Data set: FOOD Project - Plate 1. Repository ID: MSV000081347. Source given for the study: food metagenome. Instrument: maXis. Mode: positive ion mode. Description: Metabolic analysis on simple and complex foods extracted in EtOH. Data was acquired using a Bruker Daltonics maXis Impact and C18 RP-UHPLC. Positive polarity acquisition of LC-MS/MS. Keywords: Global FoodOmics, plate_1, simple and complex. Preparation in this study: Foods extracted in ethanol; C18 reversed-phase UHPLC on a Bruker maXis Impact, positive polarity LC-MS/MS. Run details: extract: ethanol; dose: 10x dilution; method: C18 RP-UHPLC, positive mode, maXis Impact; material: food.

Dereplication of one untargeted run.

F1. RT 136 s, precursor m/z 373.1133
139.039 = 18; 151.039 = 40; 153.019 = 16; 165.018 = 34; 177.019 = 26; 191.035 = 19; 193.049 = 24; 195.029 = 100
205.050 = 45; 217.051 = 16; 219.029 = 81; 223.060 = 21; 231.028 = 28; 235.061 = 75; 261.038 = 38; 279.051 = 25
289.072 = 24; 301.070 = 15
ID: C16H21O10+; most likely C16H20O10 as [M+H]+. No structure assigned. Confidence 0.95.
Peak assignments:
- 139.039 C7H7O3+
- 151.039 C8H7O3+
- 153.019 C7H5O4+
- 165.018 C8H5O4+
- 177.019 C9H5O4+
- 191.035 C10H7O4+
- 193.049 C10H9O4+
- 195.029 C9H7O5+
- 205.050 C11H9O4+
- 223.060 C11H11O5+
- 235.061 C12H11O5+
- 279.051 C13H11O7+ (C3H10O3 lost)
- 301.070 C16H13O6+ (H8O4 lost)

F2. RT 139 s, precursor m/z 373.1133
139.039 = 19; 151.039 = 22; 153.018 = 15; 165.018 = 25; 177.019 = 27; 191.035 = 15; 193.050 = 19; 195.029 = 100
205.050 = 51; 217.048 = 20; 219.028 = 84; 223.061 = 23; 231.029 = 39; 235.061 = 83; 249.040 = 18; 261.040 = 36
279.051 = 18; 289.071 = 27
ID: C16H21O10+; most likely C16H20O10 as [M+H]+. No structure assigned. Confidence 0.95.
Peak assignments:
- 139.039 C7H7O3+
- 151.039 C8H7O3+
- 153.018 C7H5O4+
- 165.018 C8H5O4+
- 177.019 C9H5O4+
- 191.035 C10H7O4+
- 193.050 C10H9O4+
- 195.029 C9H7O5+
- 205.050 C11H9O4+
- 223.061 C11H11O5+
- 235.061 C12H11O5+
- 261.040 C13H9O6+
- 279.051 C13H11O7+ (C3H10O3 lost)
- 289.071 C15H13O6+ (CH8O4 lost)

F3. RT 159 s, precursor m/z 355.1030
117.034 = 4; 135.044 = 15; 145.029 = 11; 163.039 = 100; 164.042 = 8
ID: Level 2: Chlorogenic Acid | C16H18O9 | [M+H]+ | O=C(C=Cc1ccc(O)c(O)c1)OC1CC(O)(C(=O)O)CC(O)C1O Alternative with the same formula: Cryptochlorogenic acid (O=C(C=Cc1ccc(O)c(O)c1)OC1C(O)CC(O)(C(=O)O)CC1O).
Peak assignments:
- 117.034 C8H5O+
- 135.044 C8H7O2+
- 145.029 C9H5O2+
- 163.039 C9H7O3+

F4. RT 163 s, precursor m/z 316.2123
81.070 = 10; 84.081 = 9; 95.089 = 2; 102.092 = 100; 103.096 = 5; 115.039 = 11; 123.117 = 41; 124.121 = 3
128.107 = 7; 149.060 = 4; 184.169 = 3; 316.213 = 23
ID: C16H30NO5+; most likely C16H29NO5 as [M+H]+. No structure assigned. Confidence 0.91.
Peak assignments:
- 81.070 C6H9+
- 84.081 C5H10N+
- 102.092 C5H12NO+
- 115.039 C5H7O3+
- 123.117 C9H15+
- 128.107 C7H14NO+
- 316.213 precursor
Chance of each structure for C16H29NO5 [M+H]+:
- COC(=O)CCC(=O)OCCN1C(C)(C)CC(O)CC1(C)C 0.11
- CC1(C)CC(OC(=O)CCCC(=O)O)CC(C)(C)N1CCO (in silico) 0.03
- COC(=O)CCC(=O)OC1CC(C)(C)N(CCO)C(C)(C)C1 (in silico) 0.03
- not listed 0.83

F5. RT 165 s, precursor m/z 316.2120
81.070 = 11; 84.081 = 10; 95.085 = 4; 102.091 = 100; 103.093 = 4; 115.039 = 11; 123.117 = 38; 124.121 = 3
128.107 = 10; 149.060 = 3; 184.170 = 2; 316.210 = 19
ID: C16H30NO5+; most likely C16H29NO5 as [M+H]+. No structure assigned. Likely class: Fatty Acyls. Confidence 0.91.
Peak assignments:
- 81.070 C6H9+
- 84.081 C5H10N+
- 95.085 C7H11+
- 102.091 C5H12NO+
- 115.039 C5H7O3+
- 123.117 C9H15+
- 128.107 C7H14NO+
- 316.210 precursor
Chance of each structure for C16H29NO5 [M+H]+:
- COC(=O)CCC(=O)OCCN1C(C)(C)CC(O)CC1(C)C 0.11
- CC1(C)CC(OC(=O)CCCC(=O)O)CC(C)(C)N1CCO (in silico) 0.03
- COC(=O)CCC(=O)OC1CC(C)(C)N(CCO)C(C)(C)C1 (in silico) 0.03
- not listed 0.83

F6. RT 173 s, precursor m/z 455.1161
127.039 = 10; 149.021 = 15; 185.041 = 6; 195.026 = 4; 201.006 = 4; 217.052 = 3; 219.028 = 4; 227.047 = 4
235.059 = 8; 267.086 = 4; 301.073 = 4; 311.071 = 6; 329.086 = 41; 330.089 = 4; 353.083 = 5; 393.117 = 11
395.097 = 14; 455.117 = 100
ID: Level 3: C18H24O12 | [M+Na]+ | Licoagroside B or isomer | Cc1occc(=O)c1OC1OC(COC(=O)CC(C)(O)CC(=O)O)C(O)C(O)C1O.
Peak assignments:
- 127.039 C6H7O3+
- 149.021 C6H6NaO3+
- 267.086 C13H15O6+
- 353.083 C14H18NaO9+
- 393.117 C17H22NaO9+ (CH2O3 lost)
- 455.117 precursor

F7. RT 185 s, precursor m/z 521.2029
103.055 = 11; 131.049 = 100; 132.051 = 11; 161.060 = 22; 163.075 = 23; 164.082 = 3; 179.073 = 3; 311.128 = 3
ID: Composition C26H33O11+; not identified further. Confidence 1.00.
Peak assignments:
- 103.055 C8H7+
- 131.049 C9H7O+
- 161.060 C10H9O2+
- 163.075 C10H11O2+

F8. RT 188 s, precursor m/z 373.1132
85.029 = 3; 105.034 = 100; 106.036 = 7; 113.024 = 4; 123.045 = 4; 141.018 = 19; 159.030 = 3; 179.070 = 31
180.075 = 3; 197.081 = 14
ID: Level 2: 6-(3-benzoyloxy-2-hydroxypropoxy)-3,4,5-trihydroxyoxane-2-carboxylic acid | C16H20O10 | [M+H]+ | O=C(OCC(O)COC1OC(C(=O)O)C(O)C(O)C1O)c1ccccc1 No standard was run, so an isomer is possible.
Peak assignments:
- 85.029 C4H5O2+
- 105.034 C7H5O+
- 123.045 C7H7O2+
- 141.018 C6H5O4+
- 179.070 C10H11O3+
- 197.081 C10H13O4+

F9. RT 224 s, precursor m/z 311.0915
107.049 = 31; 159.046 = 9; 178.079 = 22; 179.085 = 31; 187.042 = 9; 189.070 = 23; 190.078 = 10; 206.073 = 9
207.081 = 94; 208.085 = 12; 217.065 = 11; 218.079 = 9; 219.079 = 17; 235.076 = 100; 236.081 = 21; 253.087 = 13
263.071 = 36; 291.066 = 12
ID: Composition C18H15O5+; not identified further. Confidence 0.99.
Peak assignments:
- 107.049 C7H7O+
- 178.079 C14H10+•
- 179.085 C14H11+
- 189.070 C15H9+
- 207.081 C15H11O+
- 217.065 C16H9O+ (C2H6O4 lost)
- 235.076 C16H11O2+ (C2H4O3 lost)
- 253.087 C16H13O3+ (C2H2O2 lost)
- 263.071 C17H11O3+ (CH4O2 lost)

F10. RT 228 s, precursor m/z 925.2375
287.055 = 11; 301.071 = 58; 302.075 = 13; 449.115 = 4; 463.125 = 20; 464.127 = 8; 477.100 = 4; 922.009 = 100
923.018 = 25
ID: No annotation.

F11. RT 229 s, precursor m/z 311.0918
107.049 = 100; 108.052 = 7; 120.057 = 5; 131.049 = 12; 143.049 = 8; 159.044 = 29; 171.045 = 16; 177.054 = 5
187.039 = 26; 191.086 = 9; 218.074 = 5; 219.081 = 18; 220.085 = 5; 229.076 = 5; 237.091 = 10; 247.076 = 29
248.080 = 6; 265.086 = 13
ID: C18H15O5+; most likely C18H14O5 as [M+H]+. No structure assigned. Confidence 0.80.
Peak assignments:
- 107.049 C7H7O+
- 131.049 C9H7O+
- 143.049 C10H7O+
- 159.044 C10H7O2+
- 171.045 C11H7O2+
- 177.054 C10H9O3+
- 187.039 C11H7O3+
- 191.086 C15H11+
- 219.081 C16H11O+ (C2H4O4 lost)
- 237.091 C16H13O2+ (C2H2O3 lost)
- 247.076 C17H11O2+ (CH2O2 + H2O lost)
- 265.086 C17H13O3+ (CH2O2 lost)

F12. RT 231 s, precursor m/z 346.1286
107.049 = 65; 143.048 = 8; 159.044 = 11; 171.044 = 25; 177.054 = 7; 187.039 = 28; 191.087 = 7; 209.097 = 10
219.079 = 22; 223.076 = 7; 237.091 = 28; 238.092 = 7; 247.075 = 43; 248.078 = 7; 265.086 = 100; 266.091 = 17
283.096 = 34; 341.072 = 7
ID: C18H20NO6+; most likely C18H16O6 as [M+NH4]+. No structure assigned. Confidence 0.99.
Peak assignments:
- 107.049 C7H7O+
- 159.044 C10H7O2+
- 171.044 C11H7O2+
- 187.039 C11H7O3+
- 191.087 C15H11+
- 209.097 C15H13O+
- 223.076 C15H11O2+
- 237.091 C16H13O2+
- 247.075 C17H11O2+ (CH9NO4 lost)
- 265.086 C17H13O3+ (CH7NO3 lost)
- 283.096 C17H15O4+ (CH5NO2 lost)
